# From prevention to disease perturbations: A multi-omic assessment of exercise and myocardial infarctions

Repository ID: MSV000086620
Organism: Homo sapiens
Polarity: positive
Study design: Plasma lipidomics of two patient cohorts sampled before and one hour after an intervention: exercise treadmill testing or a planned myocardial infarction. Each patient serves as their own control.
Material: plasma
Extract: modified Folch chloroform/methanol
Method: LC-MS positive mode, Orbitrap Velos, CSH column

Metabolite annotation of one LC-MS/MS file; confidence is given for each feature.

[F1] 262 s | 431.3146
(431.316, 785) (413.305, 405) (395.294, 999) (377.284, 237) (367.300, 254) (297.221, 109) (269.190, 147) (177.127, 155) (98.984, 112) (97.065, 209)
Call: C27H42O4, [M+H]+: CC(CCCC(C)C1CCC2C3C(O)CC4=CC(=O)CCC4(C)C3CCC12C)C(=O)O or an isomer (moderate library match). Compound class: Steroids and steroid derivatives.
Peak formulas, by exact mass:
  431.316 C27H43O4+ (precursor)
  413.305 C27H41O3+ loss of H2O
  395.294 C27H39O2+ loss of 2 H2O
  377.284 C27H37O+ loss of 3 H2O
  367.300 C26H39O+ loss of CH2O2 + H2O
  297.221 C21H29O+
  269.190 C19H25O+
  177.127 C12H17O+
  97.065 C6H9O+

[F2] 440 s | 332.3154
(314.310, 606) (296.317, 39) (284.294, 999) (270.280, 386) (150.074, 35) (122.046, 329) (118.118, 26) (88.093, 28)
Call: Ion formula C19H42NO3+; adduct and structure open. (p = 0.92).
Peak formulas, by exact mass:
  284.294 C18H38NO+ loss of CH4O2
  270.280 C17H36NO+ loss of C2H6O2

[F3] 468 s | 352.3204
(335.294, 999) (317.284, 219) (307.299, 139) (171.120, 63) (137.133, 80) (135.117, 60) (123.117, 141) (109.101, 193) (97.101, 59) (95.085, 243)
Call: Ion formula C22H42NO2+; adduct and structure open. (p = 0.99).
Peak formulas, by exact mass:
  335.294 C22H39O2+ loss of NH3
  317.284 C22H37O+ loss of H2O + NH3
  307.299 C21H39O+ loss of CH3NO
  137.133 C10H17+
  135.117 C10H15+
  123.117 C9H15+
  109.101 C8H13+
  97.101 C7H13+
  95.085 C7H11+

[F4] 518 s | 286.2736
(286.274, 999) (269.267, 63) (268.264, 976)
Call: Likely formula C17H35NO2 ([M+H]+, ion C17H36NO2+). (p = 0.91).
Peak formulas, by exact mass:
  286.274 C17H36NO2+ (precursor)
  268.264 C17H34NO+ loss of H2O

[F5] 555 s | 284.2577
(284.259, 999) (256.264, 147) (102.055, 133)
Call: Ion formula C17H34NO2+; adduct and structure open. (p = 0.99).
Peak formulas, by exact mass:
  284.259 C17H34NO2+ (precursor)
  256.264 C16H34NO+ loss of CO
  102.055 C4H8NO2+

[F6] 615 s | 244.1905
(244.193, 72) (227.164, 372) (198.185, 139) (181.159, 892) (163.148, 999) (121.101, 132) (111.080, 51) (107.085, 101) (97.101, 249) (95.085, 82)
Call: Ion formula C13H26NO3+; adduct and structure open. (p = 1.00).
Peak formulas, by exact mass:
  244.193 C13H26NO3+ (precursor)
  227.164 C13H23O3+ loss of NH3
  198.185 C12H24NO+ loss of CH2O2
  181.159 C12H21O+ loss of CH5NO2
  163.148 C12H19+ loss of CH7NO3
  121.101 C9H13+
  111.080 C7H11O+
  107.085 C8H11+
  97.101 C7H13+
  95.085 C7H11+

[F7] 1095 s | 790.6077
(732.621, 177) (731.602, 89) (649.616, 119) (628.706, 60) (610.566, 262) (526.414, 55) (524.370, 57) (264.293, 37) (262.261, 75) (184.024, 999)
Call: Unknown.

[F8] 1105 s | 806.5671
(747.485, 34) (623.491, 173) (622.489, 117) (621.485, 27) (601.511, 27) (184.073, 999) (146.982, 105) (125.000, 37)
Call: Likely formula C46H80NO8P ([M+H]+, ion C46H81NO8P+). Likely class: Glycerophospholipids. (p = 0.92).
Peak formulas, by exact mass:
  623.491 C40H65NO4+•
  184.073 C5H15NO4P+

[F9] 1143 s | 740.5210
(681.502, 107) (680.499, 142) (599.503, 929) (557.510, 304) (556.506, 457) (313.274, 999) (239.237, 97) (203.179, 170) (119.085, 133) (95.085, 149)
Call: Likely formula C41H74NO8P ([M+H]+, ion C41H75NO8P+). Likely class: Glycerophospholipids. (p = 0.99).
Peak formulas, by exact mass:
  680.499 C39H71NO6P+ loss of C2H4O2
  599.503 C39H67O4+
  313.274 C19H37O3+
  239.237 C16H31O+
  203.179 C15H23+
  119.085 C9H11+
  95.085 C7H11+

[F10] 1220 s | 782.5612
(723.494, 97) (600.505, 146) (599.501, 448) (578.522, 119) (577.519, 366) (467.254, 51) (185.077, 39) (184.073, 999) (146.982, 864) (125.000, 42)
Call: Ion formula C42H82NNaO8P+; adduct and structure open. Likely class: Glycerophospholipids. (p = 0.97).
Peak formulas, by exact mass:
  723.494 C39H73NaO8P+ loss of C3H9N
  577.519 C37H69O4+
  467.254 C23H41NaO6P+
  146.982 C2H5NaO4P+

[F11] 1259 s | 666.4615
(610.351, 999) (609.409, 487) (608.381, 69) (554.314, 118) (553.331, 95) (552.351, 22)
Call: Not annotated.

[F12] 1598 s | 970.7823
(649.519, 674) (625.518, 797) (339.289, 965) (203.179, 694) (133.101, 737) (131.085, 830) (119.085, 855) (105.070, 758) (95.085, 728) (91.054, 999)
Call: Level 3: TG 60:11 | C63H100O6 | [M+NH4]+. Sum composition; the individual chains are not resolved.
Peak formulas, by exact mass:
  649.519 C43H69O4+
  625.518 C41H69O4+
  339.289 C21H39O3+
  203.179 C15H23+
  133.101 C10H13+
  131.085 C10H11+
  119.085 C9H11+
  105.070 C8H9+
  95.085 C7H11+
  91.054 C7H7+

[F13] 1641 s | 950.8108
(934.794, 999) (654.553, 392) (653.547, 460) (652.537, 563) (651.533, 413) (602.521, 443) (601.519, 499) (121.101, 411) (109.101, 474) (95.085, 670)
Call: Ion formula C61H108NO6+; adduct and structure open. Likely class: Glycerolipids. (p = 1.00).
Peak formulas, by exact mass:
  934.794 C61H106O6+•
  653.547 C43H73O4+
  651.533 C43H71O4+
  601.519 C39H69O4+
  121.101 C9H13+
  109.101 C8H13+
  95.085 C7H11+

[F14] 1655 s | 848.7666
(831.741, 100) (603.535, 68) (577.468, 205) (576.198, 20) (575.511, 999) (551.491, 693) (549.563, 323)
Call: Ion formula C53H102NO6+; adduct and structure open. Likely class: Glycerolipids. (p = 1.00).
Peak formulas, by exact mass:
  831.741 C53H99O6+ loss of NH3
  603.535 C39H71O4+
  577.468 C35H63NO5+•

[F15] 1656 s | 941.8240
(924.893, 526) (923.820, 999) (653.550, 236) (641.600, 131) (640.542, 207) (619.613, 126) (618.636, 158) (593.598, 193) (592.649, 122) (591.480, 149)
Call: Ion formula C59H109N2O6+; adduct and structure open. This ion alone may not settle the call. (p = 0.96).
Peak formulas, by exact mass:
  923.820 C59H107N2O5+ loss of H2O
  653.550 C43H73O4+
  640.542 C42H72O4+•
  619.613 C40H79N2O2+
  593.598 C38H77N2O2+

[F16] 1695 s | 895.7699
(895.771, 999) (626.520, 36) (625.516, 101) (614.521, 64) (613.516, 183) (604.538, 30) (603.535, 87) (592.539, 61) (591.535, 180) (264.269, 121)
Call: Likely formula C56H104O6 ([M+Na]+, ion C56H104NaO6+). Likely class: Glycerolipids. (p = 0.99).
Peak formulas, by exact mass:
  895.771 C56H104NaO6+ (precursor)
  625.516 C39H70NaO4+
  603.535 C39H71O4+
  591.535 C38H71O4+

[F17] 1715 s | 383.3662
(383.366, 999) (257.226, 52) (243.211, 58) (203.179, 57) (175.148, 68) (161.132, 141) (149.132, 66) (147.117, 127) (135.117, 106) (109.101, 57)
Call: Ion formula C28H47+; adduct and structure open. Likely class: Steroids and steroid derivatives. (p = 1.00).
Peak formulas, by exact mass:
  383.366 C28H47+ (precursor)
  257.226 C19H29+
  243.211 C18H27+
  203.179 C15H23+
  175.148 C13H19+
  161.132 C12H17+
  149.132 C11H17+
  147.117 C11H15+
  135.117 C10H15+
  109.101 C8H13+

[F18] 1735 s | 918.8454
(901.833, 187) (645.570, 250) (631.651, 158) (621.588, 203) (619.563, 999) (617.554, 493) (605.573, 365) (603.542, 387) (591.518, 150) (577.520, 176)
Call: Ion formula C58H112NO6+; adduct and structure open. Likely class: Glycerolipids. (p = 1.00).
Peak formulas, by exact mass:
  645.570 C41H75NO4+•
  619.563 C40H75O4+
  577.520 C37H69O4+
